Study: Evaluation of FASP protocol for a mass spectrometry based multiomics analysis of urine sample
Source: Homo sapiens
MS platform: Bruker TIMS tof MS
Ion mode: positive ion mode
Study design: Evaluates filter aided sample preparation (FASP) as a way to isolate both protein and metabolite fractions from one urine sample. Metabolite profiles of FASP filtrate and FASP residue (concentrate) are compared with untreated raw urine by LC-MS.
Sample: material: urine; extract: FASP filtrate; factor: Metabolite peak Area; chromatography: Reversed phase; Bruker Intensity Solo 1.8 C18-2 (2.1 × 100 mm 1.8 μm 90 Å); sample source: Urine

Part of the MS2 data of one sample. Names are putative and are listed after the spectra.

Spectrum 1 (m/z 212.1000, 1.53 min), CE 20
[124.085, 100] [C6H10N3+] [170.089, 23] [C7H12N3O2+] [43.017, 15] [C2H3O+] [109.074, 14] [C6H9N2+] [166.094, 9] [194.088, 7] [83.060, 5] [C4H7N2+]
Spectrum 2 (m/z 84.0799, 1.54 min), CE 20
[56.049, 100] [C3H6N+] [42.034, 17] [C2H4N+] [41.037, 16] [C3H5+] [69.057, 15] [57.068, 11] [55.053, 11] [C4H7+] [68.050, 8] [C4H6N+] [54.033, 7] [C3H4N+] [55.959, 5]
Spectrum 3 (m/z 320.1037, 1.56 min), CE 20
[127.049, 100] [C5H7N2O2+] [70.064, 79] [C4H8N+] [70.028, 74] [C3H4NO+] [84.046, 74] [98.094, 66] [C6H12N+] [145.042, 63] [C5H9N2OS+] [130.048, 62] [C5H8NO3+] [44.048, 58] [C2H6N+] [45.033, 54] [C2H5O+] [274.102, 53] [C14H16N3OS+]
[200.071, 46] [147.085, 44] [46.063, 43] [C2H8N+] [148.059, 42] [128.068, 41] [C6H10NO2+] [205.073, 39] [C14H9N2+] [191.064, 38] [C10H11N2S+] [102.042, 37] [256.088, 36] [C14H14N3S+] [129.065, 34] [C5H9N2O2+]
[190.087, 32] [226.956, 29]
Spectrum 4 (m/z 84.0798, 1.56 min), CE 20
[56.049, 100] [C3H6N+] [84.080, 22] [precursor] [55.052, 18] [C4H7+] [41.026, 13] [67.053, 13] [C5H7+] [42.034, 12] [C2H4N+] [56.979, 11] [43.017, 9] [54.034, 7] [C3H4N+] [69.069, 7]
[68.049, 6] [C4H6N+] [65.038, 6] [58.995, 5]
Spectrum 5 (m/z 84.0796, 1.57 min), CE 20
[56.049, 100] [C3H6N+] [55.053, 46] [C4H7+] [42.043, 33] [42.034, 27] [C2H4N+] [41.038, 25] [C3H5+] [43.040, 24] [57.053, 18] [84.080, 17] [precursor] [67.054, 13] [C5H7+] [53.002, 13]
[65.038, 12] [44.053, 9]
Spectrum 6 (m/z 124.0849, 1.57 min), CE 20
[56.049, 100] [C3H6N+] [83.059, 28] [C4H7N2+] [42.034, 21] [C2H4N+] [124.085, 11] [precursor] [57.052, 11] [95.059, 10] [C5H7N2+] [41.038, 7] [C3H5+] [41.030, 7] [97.075, 6] [C5H9N2+]
Spectrum 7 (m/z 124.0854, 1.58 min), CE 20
[56.049, 100] [C3H6N+] [42.033, 39] [C2H4N+] [83.060, 38] [C4H7N2+] [124.086, 17] [precursor] [54.031, 15] [55.037, 13] [97.071, 12] [43.042, 10] [44.052, 10] [44.980, 8]
[56.072, 7] [68.050, 6] [C4H6N+]
Spectrum 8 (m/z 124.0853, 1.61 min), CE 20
[56.049, 100] [C3H6N+] [42.033, 43] [C2H4N+] [83.058, 32] [C4H7N2+] [81.045, 22] [C4H5N2+] [41.037, 21] [C3H5+] [54.035, 20] [C3H4N+] [69.057, 18] [53.037, 17] [C4H5+] [55.041, 17] [82.050, 16]
[108.062, 14] [44.981, 14] [66.033, 12] [C4H4N+] [44.048, 11] [C2H6N+] [94.865, 8]
Spectrum 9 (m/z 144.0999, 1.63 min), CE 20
[98.095, 100] [C6H12N+] [42.033, 44] [C2H4N+] [56.051, 28] [C3H6N+] [66.046, 21] [53.037, 16] [C4H5+] [144.100, 12] [precursor] [85.064, 11] [C5H9O+] [84.930, 6]
Spectrum 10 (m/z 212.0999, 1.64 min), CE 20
[124.085, 100] [C6H10N3+] [56.049, 46] [C3H6N+] [166.095, 34] [C8H12N3O+] [83.059, 26] [C4H7N2+] [42.034, 21] [C2H4N+] [109.074, 17] [C6H9N2+] [43.019, 17] [C2H3O+] [170.089, 16] [212.099, 13] [125.087, 12]
[53.038, 9] [81.044, 9] [C4H5N2+] [73.029, 9] [125.070, 9] [55.053, 8] [C4H7+] [167.098, 8] [41.039, 8] [C3H5+] [124.037, 8] [154.047, 7] [43.027, 7]
[45.035, 6] [194.088, 6]
Spectrum 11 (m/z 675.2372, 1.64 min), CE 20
[138.054, 100] [C7H8NO2+] [222.093, 86] [C15H12NO+] [384.143, 76] [204.083, 61] [C8H14NO5+] [292.097, 42] [C18H14NO3+] [168.063, 39] [167.033, 32] [C8H7O4+] [139.053, 27] [C11H7+] [366.138, 27] [C14H24NO10+] [144.063, 23] [C6H10NO3+]
[121.027, 22] [C7H5O2+] [197.038, 20] [205.086, 20] [274.087, 18] [C18H12NO2+] [203.139, 17] [C9H19N2O3+] [294.096, 17] [C14H16NO6+] [378.109, 17] [142.939, 16] [330.122, 16] [223.098, 15]
[299.070, 15] [127.040, 15] [C6H7O3+]
Spectrum 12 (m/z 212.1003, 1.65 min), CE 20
[124.085, 100] [C6H10N3+] [170.090, 29] [C7H12N3O2+] [43.017, 29] [C2H3O+] [56.049, 18] [C3H6N+] [166.097, 18] [C8H12N3O+] [42.033, 17] [C2H4N+] [212.101, 10] [precursor] [41.038, 8] [C3H5+] [46.998, 7] [83.062, 7]
[125.089, 6] [70.065, 6] [C4H8N+] [67.041, 6] [76.951, 6] [184.104, 6] [58.063, 6] [C3H8N+] [184.899, 6] [49.028, 5] [CH5O2+] [46.064, 5] [C2H8N+] [81.033, 5] [C5H5O+]
[74.004, 5] [126.103, 5] [C6H12N3+]
Spectrum 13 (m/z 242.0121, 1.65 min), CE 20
[78.966, 100] [CH3S2+] [44.979, 63] [CHS+] [47.990, 48] [74.005, 29] [C2H4NS+] [152.968, 23] [C3H5O3S2+] [56.049, 22] [C3H6N+] [45.987, 20] [41.039, 20] [C3H5+] [46.994, 18] [CH3S+] [74.989, 17] [C2H3OS+]
[74.023, 15] [C2H4NO2+] [224.988, 12] [C6H9O5S2+] [42.035, 12] [C2H4N+] [178.942, 12] [81.042, 11] [90.967, 11] [C2H3S2+] [44.013, 11] [CH2NO+] [120.012, 11] [C3H6NO2S+] [55.016, 10] [C3H3O+] [69.032, 10] [C4H5O+]
[106.960, 10] [C2H3OS2+] [69.043, 9]
Spectrum 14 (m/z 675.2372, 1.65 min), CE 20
[204.084, 100] [C8H14NO5+] [138.053, 84] [C7H8NO2+] [274.087, 76] [C18H12NO2+] [384.144, 68] [C14H26NO11+] [222.094, 58] [C8H16NO6+] [292.101, 52] [C11H18NO8+] [121.027, 44] [C7H5O2+] [186.073, 42] [C8H12NO4+] [366.135, 39] [205.086, 37]
[367.139, 36] [109.031, 32] [57.034, 31] [C3H5O+] [127.057, 28] [167.029, 24] [C3H7N2O6+] [124.034, 23] [137.980, 22] [126.053, 22] [C6H8NO2+] [215.050, 22] [129.099, 21]
[221.051, 21] [307.123, 20] [C22H15N2+]
Spectrum 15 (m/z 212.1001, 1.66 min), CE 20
[124.086, 100] [C6H10N3+] [56.049, 51] [C3H6N+] [166.096, 41] [C8H12N3O+] [43.017, 37] [C2H3O+] [68.048, 19] [C4H6N+] [109.075, 15] [C6H9N2+] [56.059, 14] [45.986, 12] [148.084, 11] [42.033, 11] [C2H4N+]
[126.101, 11] [C6H12N3+] [41.038, 11] [C3H5+] [73.028, 11] [C3H5O2+] [170.091, 10] [C7H12N3O2+] [171.095, 10] [55.017, 9] [C3H3O+] [70.063, 9] [C4H8N+] [167.100, 8] [55.027, 8] [C2H3N2+] [43.054, 8] [C3H7+]
[49.961, 7] [122.071, 6] [C6H8N3+]
Spectrum 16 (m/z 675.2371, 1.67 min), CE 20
[138.052, 100] [292.097, 71] [C18H14NO3+] [366.136, 57] [C14H24NO10+] [384.145, 49] [C14H26NO11+] [204.083, 48] [222.094, 48] [C8H16NO6+] [168.063, 47] [C8H10NO3+] [126.052, 31] [274.088, 31] [144.061, 21]
[127.038, 21] [C6H7O3+] [116.067, 20] [104.043, 20] [142.048, 19] [C6H8NO3+] [186.072, 19] [158.909, 18] [121.028, 16] [C7H5O2+] [197.041, 16] [223.098, 16] [285.977, 16]
[480.101, 16] [657.227, 16] [C25H41N2O18+]
Spectrum 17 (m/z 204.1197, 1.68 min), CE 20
[85.027, 100] [C4H5O2+] [60.080, 57] [C3H10N+] [43.017, 32] [C2H3O+] [130.084, 20] [C6H12NO2+] [84.080, 19] [C5H10N+] [44.049, 17] [C2H6N+] [56.049, 14] [C3H6N+] [98.093, 14] [60.042, 9] [C2H6NO+] [41.038, 7] [C3H5+]
[55.054, 7] [C4H7+] [70.064, 6] [C4H8N+] [74.022, 6] [C2H4NO2+] [126.089, 6] [100.073, 6] [C5H10NO+] [67.061, 6] [143.122, 5] [125.004, 5] [161.126, 5] [58.064, 4] [C3H8N+]
Spectrum 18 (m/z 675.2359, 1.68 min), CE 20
[222.094, 100] [C8H16NO6+] [138.052, 95] [384.144, 61] [C14H26NO11+] [292.098, 55] [366.134, 36] [169.064, 29] [C12H9O+] [168.064, 27] [C8H10NO3+] [274.091, 27] [C11H16NO7+] [204.085, 26] [C8H14NO5+] [272.087, 22]
[269.125, 21] [C16H17N2O2+] [126.052, 21] [C6H8NO2+] [303.000, 20] [367.140, 19] [256.074, 18] [C18H10NO+] [316.105, 18] [172.061, 17] [C7H10NO4+] [268.068, 17] [186.076, 16] [C8H12NO4+] [223.091, 14] [C7H15N2O6+]
[168.048, 13] [C4H10NO6+] [275.087, 13]
Spectrum 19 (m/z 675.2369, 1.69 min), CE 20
[274.087, 100] [C18H12NO2+] [204.085, 87] [C8H14NO5+] [222.094, 79] [C8H16NO6+] [292.099, 74] [138.053, 65] [C7H8NO2+] [366.135, 62] [168.063, 47] [C8H10NO3+] [126.053, 41] [C6H8NO2+] [141.017, 36] [C6H5O4+] [293.102, 35]
[256.078, 28] [186.076, 27] [C8H12NO4+] [384.143, 26] [217.128, 23] [257.112, 23] [C11H17N2O5+] [197.040, 23] [C4H9N2O7+] [205.090, 23] [675.235, 23] [precursor] [657.228, 22] [C25H41N2O18+] [169.064, 22]
[384.064, 22] [148.038, 21] [C8H6NO2+]
Spectrum 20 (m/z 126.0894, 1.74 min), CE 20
[43.017, 100] [C2H3O+] [42.033, 81] [C2H4N+] [84.080, 57] [C5H10N+] [56.050, 41] [C3H6N+] [57.053, 35] [70.064, 32] [C4H8N+] [41.037, 32] [C3H5+] [68.050, 28] [C4H6N+] [69.074, 21] [54.034, 17] [C3H4N+]
[55.934, 17] [84.092, 15] [47.965, 5] [116.932, 5]
Spectrum 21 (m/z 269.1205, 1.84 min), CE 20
[156.075, 100] [C6H10N3O2+ from *NC(Cc1cnc[nH]1)C(=O)O] [110.070, 99] [C5H8N3+ histidine immonium] [72.043, 17] [C3H6NO+] [114.054, 14] [C5H8NO2+ from *C(=O)CCNC(C)=O] [164.080, 10] [C8H10N3O+] [210.083, 10] [83.058, 8] [C4H7N2+ from *Cc1cnc[nH]1] [157.078, 7] [223.117, 7] [C10H15N4O2+] [269.118, 5]
[181.107, 5] [C8H13N4O+] [55.017, 5] [C3H3O+] [251.110, 4] [C11H15N4O3+]
Spectrum 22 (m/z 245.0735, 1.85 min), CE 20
[55.017, 100] [C3H3O+] [54.033, 92] [C3H4N+] [125.032, 76] [C5H5N2O2+] [163.047, 63] [155.043, 48] [C6H7N2O3+] [56.049, 45] [C3H6N+] [191.043, 42] [C9H7N2O3+] [43.018, 40] [C2H3O+] [167.043, 34] [C7H7N2O3+] [65.038, 31] [C5H5+]
[42.033, 28] [C2H4N+] [53.038, 26] [C4H5+] [68.048, 23] [C4H6N+] [82.028, 23] [C4H4NO+] [179.042, 22] [44.050, 21] [C2H6N+] [209.053, 20] [C9H9N2O4+] [148.039, 20] [C8H6NO2+] [80.048, 17] [C5H6N+] [57.032, 17] [C3H5O+]
[41.038, 16] [C3H5+] [97.027, 14] [C5H5O2+]
Spectrum 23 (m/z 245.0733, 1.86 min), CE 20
[55.017, 100] [C3H3O+] [125.033, 77] [C5H5N2O2+] [191.043, 77] [C9H7N2O3+] [54.033, 76] [C3H4N+] [155.043, 59] [C6H7N2O3+] [163.048, 50] [C8H7N2O2+] [82.028, 39] [C4H4NO+] [148.038, 38] [C8H6NO2+] [65.038, 34] [C5H5+] [209.052, 32] [C9H9N2O4+]
[68.049, 32] [C4H6N+] [56.048, 27] [C3H6N+] [167.044, 26] [C7H7N2O3+] [179.043, 24] [C8H7N2O3+] [43.018, 23] [C2H3O+] [53.038, 22] [C4H5+] [61.027, 21] [C2H5O2+] [57.032, 20] [C3H5O+] [120.043, 19] [C7H6NO+] [139.048, 16] [C6H7N2O2+]
[181.056, 15] [151.047, 14]
Spectrum 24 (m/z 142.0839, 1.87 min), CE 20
[68.048, 100] [C4H6N+] [42.034, 48] [C2H4N+] [56.049, 23] [C3H6N+] [142.084, 21] [precursor] [96.080, 12] [C6H10N+] [55.054, 11] [C4H7+] [56.060, 9] [43.053, 8] [43.030, 8] [98.105, 6]
[82.064, 5] [C5H8N+] [81.059, 4]
Spectrum 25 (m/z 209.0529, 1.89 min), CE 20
[125.035, 100] [C5H5N2O2+] [148.037, 62] [C8H6NO2+] [120.042, 60] [C7H6NO+] [191.042, 56] [C9H7N2O3+] [166.049, 44] [C8H8NO3+] [82.028, 43] [C4H4NO+] [139.048, 42] [C6H7N2O2+] [92.048, 39] [C6H6N+] [167.044, 36] [C7H7N2O3+] [43.017, 36] [C2H3O+]
[54.033, 34] [C3H4N+] [163.051, 33] [C8H7N2O2+] [65.037, 31] [C5H5+] [126.031, 25] [138.053, 24] [C7H8NO2+] [121.026, 20] [C7H5O2+] [82.060, 19] [55.018, 17] [C3H3O+] [140.050, 17] [153.064, 16] [C7H9N2O2+]
[147.054, 15] [C8H7N2O+] [115.049, 15]

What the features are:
1 (212.1000): Ion formula C9H14N3O3+; adduct and structure open.
2 (84.0799): Ion formula C5H10N+; adduct and structure open.
3 (320.1037): Ion C15H18N3O3S+; neutral C15H17N3O3S, RDBE 9; structure open.
4 (84.0798): Ion formula C5H10N+; adduct and structure open. Possibly formed in the source.
5 (84.0796): Ion formula C5H10N+; adduct and structure open. Possibly formed in the source.
6 (124.0849): Ion C6H10N3+, likely [M+H]+ of C6H9N3; structure open.
7 (124.0854): Ion formula C6H10N3+; adduct and structure open.
8 (124.0853): Ion formula C6H10N3+; adduct and structure open. Co-elutes with 10, which gives this ion as a fragment: possibly formed in the source.
9 (144.0999): Ion formula C7H14NO2+; adduct and structure open. Class: Carboxylic acids and derivatives.
10 (212.0999): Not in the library, but it fragments like N-Acetylhistidine (CC(=O)NC(Cc1c[nH]cn1)C(=O)O) offset by +14.0157 = +CH2. That gives C9H13N3O3 ([M+H]+). The formula is firmer than the structure.
11 (675.2372): 6'-SLN, CC(=O)NC1C(O)OC(CO)C(OC2OC(COC3(C(=O)O)CC(O)C(NC(C)=O)C(C(O)C(O)CO)O3)C(O)C(O)C2O)C1O or a close isomer (C25H42N2O19, [M+H]+).
Candidates for C25H42N2O19 [M+H]+, with the chance of each: 6'-SLN, CC(=O)NC1C(O)OC(CO)C(OC2OC(COC3(C(=O)O)CC(O)C(NC(C)=O)C(C(O)C(O)CO)O3)C(O)C(O)C2O)C1O: 0.14 | Adgggg, CC(=O)NC1C(O)CC(OC2C(O)C(CO)OC(OC3C(O)C(CO)OC(O)C3NC(C)=O)C2O)(C(=O)O)OC1C(O)C(O)CO: 0.06 | CC(=O)NC1C(O)OC(COC2(C(=O)O)CC(O)C(NC(C)=O)C(C(O)C(O)CO)O2)C(OC2OC(CO)C(O)C(O)C2O)C1O: 0.03 | something else: 0.77
12 (212.1003): Ion C9H14N3O3+, likely [M+H]+ of C9H13N3O3; structure open. Class: Carboxylic acids and derivatives.
Candidates for C9H13N3O3 [M+H]+, with the chance of each: N-Acetyl-1-methyl-histidine, CC(=O)NC(Cc1cn(C)cn1)C(=O)O: 0.33 | N-Acetyl-3-methylhistidine, CC(=O)NC(Cc1cncn1C)C(=O)O: 0.04 | something else: 0.63
13 (242.0121): Ion C6H12NO5S2+, likely [M+H]+ of C6H11NO5S2; structure open. Class: Carboxylic acids and derivatives.
Candidates for C6H11NO5S2 [M+H]+, with the chance of each: 3-Mercaptolactate-cysteine disulfide, NC(CSSCC(O)C(=O)O)C(=O)O: 0.33 | something else: 0.67
14 (675.2372): 6'-SLN, CC(=O)NC1C(O)OC(CO)C(OC2OC(COC3(C(=O)O)CC(O)C(NC(C)=O)C(C(O)C(O)CO)O3)C(O)C(O)C2O)C1O or a close isomer (C25H42N2O19, [M+H]+).
Candidates for C25H42N2O19 [M+H]+, with the chance of each: 6'-SLN, CC(=O)NC1C(O)OC(CO)C(OC2OC(COC3(C(=O)O)CC(O)C(NC(C)=O)C(C(O)C(O)CO)O3)C(O)C(O)C2O)C1O: 0.25 | Adgggg, CC(=O)NC1C(O)CC(OC2C(O)C(CO)OC(OC3C(O)C(CO)OC(O)C3NC(C)=O)C2O)(C(=O)O)OC1C(O)C(O)CO: 0.13 | 3'-SLN, CC(=O)NC1C(O)OC(CO)C(OC2OC(CO)C(O)C(OC3(C(=O)O)CC(O)C(NC(C)=O)C(C(O)C(O)CO)O3)C2O)C1O: 0.05 | something else: 0.57
15 (212.1001): Ion C9H14N3O3+, likely [M+H]+ of C9H13N3O3; structure open. Class: Carboxylic acids and derivatives.
Candidates for C9H13N3O3 [M+H]+, with the chance of each: N-Acetyl-1-methyl-histidine, CC(=O)NC(Cc1cn(C)cn1)C(=O)O: 0.33 | N-Acetyl-3-methylhistidine, CC(=O)NC(Cc1cncn1C)C(=O)O: 0.04 | something else: 0.63
16 (675.2371): 6'-SLN, CC(=O)NC1C(O)OC(CO)C(OC2OC(COC3(C(=O)O)CC(O)C(NC(C)=O)C(C(O)C(O)CO)O3)C(O)C(O)C2O)C1O or a close isomer (C25H42N2O19, [M+H]+). Class: Organooxygen compounds.
Candidates for C25H42N2O19 [M+H]+, with the chance of each: 6'-SLN, CC(=O)NC1C(O)OC(CO)C(OC2OC(COC3(C(=O)O)CC(O)C(NC(C)=O)C(C(O)C(O)CO)O3)C(O)C(O)C2O)C1O: 0.14 | Adgggg, CC(=O)NC1C(O)CC(OC2C(O)C(CO)OC(OC3C(O)C(CO)OC(O)C3NC(C)=O)C2O)(C(=O)O)OC1C(O)C(O)CO: 0.06 | CC(=O)NC1C(O)OC(COC2(C(=O)O)CC(O)C(NC(C)=O)C(C(O)C(O)CO)O2)C(OC2OC(CO)C(O)C(O)C2O)C1O: 0.04 | 3'-SLN, CC(=O)NC1C(O)OC(CO)C(OC2OC(CO)C(O)C(OC3(C(=O)O)CC(O)C(NC(C)=O)C(C(O)C(O)CO)O3)C2O)C1O: 0.03 | something else: 0.73
17 (204.1197): Ion formula C9H18NO4+; adduct and structure open.
18 (675.2359): 6'-SLN, CC(=O)NC1C(O)OC(CO)C(OC2OC(COC3(C(=O)O)CC(O)C(NC(C)=O)C(C(O)C(O)CO)O3)C(O)C(O)C2O)C1O or a close isomer (C25H42N2O19, [M+H]+). Class: Organooxygen compounds.
Candidates for C25H42N2O19 [M+H]+, with the chance of each: 6'-SLN, CC(=O)NC1C(O)OC(CO)C(OC2OC(COC3(C(=O)O)CC(O)C(NC(C)=O)C(C(O)C(O)CO)O3)C(O)C(O)C2O)C1O: 0.20 | Adgggg, CC(=O)NC1C(O)CC(OC2C(O)C(CO)OC(OC3C(O)C(CO)OC(O)C3NC(C)=O)C2O)(C(=O)O)OC1C(O)C(O)CO: 0.05 | beta-Galp-(1->3)-[beta-Neup5Ac-(2->6)]-GalpNAc, CC(=O)NC1C(O)CC(OCC2OC(O)C(NC(C)=O)C(OC3OC(CO)C(O)C(O)C3O)C2O)(C(=O)O)OC1C(O)C(O)CO: 0.05 | CC(=O)NC1C(O)CC(OCC2OC(OC3C(O)C(CO)OC(O)C3NC(C)=O)C(O)C(O)C2O)(C(=O)O)OC1C(O)C(O)CO: 0.05 | CC(=O)NC1C(O)OC(COC2(C(=O)O)CC(O)C(NC(C)=O)C(C(O)C(O)CO)O2)C(OC2OC(CO)C(O)C(O)C2O)C1O: 0.05 | something else: 0.60
19 (675.2369): 6'-SLN, CC(=O)NC1C(O)OC(CO)C(OC2OC(COC3(C(=O)O)CC(O)C(NC(C)=O)C(C(O)C(O)CO)O3)C(O)C(O)C2O)C1O or a close isomer (C25H42N2O19, [M+H]+). Class: Organooxygen compounds.
Candidates for C25H42N2O19 [M+H]+, with the chance of each: 6'-SLN, CC(=O)NC1C(O)OC(CO)C(OC2OC(COC3(C(=O)O)CC(O)C(NC(C)=O)C(C(O)C(O)CO)O3)C(O)C(O)C2O)C1O: 0.25 | Adgggg, CC(=O)NC1C(O)CC(OC2C(O)C(CO)OC(OC3C(O)C(CO)OC(O)C3NC(C)=O)C2O)(C(=O)O)OC1C(O)C(O)CO: 0.08 | 3'-SLN, CC(=O)NC1C(O)OC(CO)C(OC2OC(CO)C(O)C(OC3(C(=O)O)CC(O)C(NC(C)=O)C(C(O)C(O)CO)O3)C2O)C1O: 0.08 | CC(=O)NC1C(O)OC(COC2(C(=O)O)CC(O)C(NC(C)=O)C(C(O)C(O)CO)O2)C(OC2OC(CO)C(O)C(O)C2O)C1O: 0.03 | something else: 0.56
20 (126.0894): Best ion formula, uncertain: C7H12NO+.
21 (269.1205): C11H16N4O4, seen as [M+H]+; assigned to N-Acetyl-L-carnosine, CC(=O)NCCC(=O)NC(Cc1cnc[nH]1)C(=O)O.
Candidates for C11H16N4O4 [M+H]+, with the chance of each: N-Acetyl-L-carnosine, CC(=O)NCCC(=O)NC(Cc1cnc[nH]1)C(=O)O: 0.90 | something else: 0.10
22 (245.0735): Ion C9H13N2O6+, likely [M+H]+ of C9H12N2O6; structure open.
Candidates for C9H12N2O6 [M+H]+, with the chance of each: Pseudouridine, O=c1[nH]cc(C2OC(CO)C(O)C2O)c(=O)[nH]1: 0.34 | 5-(3,4,5-trihydroxyoxan-2-yl)-1H-pyrimidine-2,4-dione, O=c1[nH]cc(C2OCC(O)C(O)C2O)c(=O)[nH]1: 0.07 | O=C1C=NC(C2OC(CO)C(O)C2O)C(=O)N1: 0.05 | O=C1N=NC=C1C1OC(CO)C(O)C(O)C1O: 0.04 | O=c1cc(C2OC(CO)C(O)C2O)[nH]c(=O)[nH]1: 0.03 | something else: 0.47
23 (245.0733): Ion C9H13N2O6+, likely [M+H]+ of C9H12N2O6; structure open.
Candidates for C9H12N2O6 [M+H]+, with the chance of each: Pseudouridine, O=c1[nH]cc(C2OC(CO)C(O)C2O)c(=O)[nH]1: 0.35 | 5-(3,4,5-trihydroxyoxan-2-yl)-1H-pyrimidine-2,4-dione, O=c1[nH]cc(C2OCC(O)C(O)C2O)c(=O)[nH]1: 0.07 | O=C1C=NC(C2OC(CO)C(O)C2O)C(=O)N1: 0.05 | O=C1N=NC=C1C1OC(CO)C(O)C(O)C1O: 0.04 | O=c1cc(C2OC(CO)C(O)C2O)[nH]c(=O)[nH]1: 0.03 | something else: 0.46
24 (142.0839): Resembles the [M+H]+ spectrum of 1-(dimethylamino)cyclopropanecarboxylic acid (CN(C)C1(C(=O)O)CC1, m/z 130.0863); the precursor differs by +C. Formula C7H11NO2, [M+H]+. Treat the relationship as a lead only.
25 (209.0529): Best ion formula, uncertain: C9H9N2O4+.
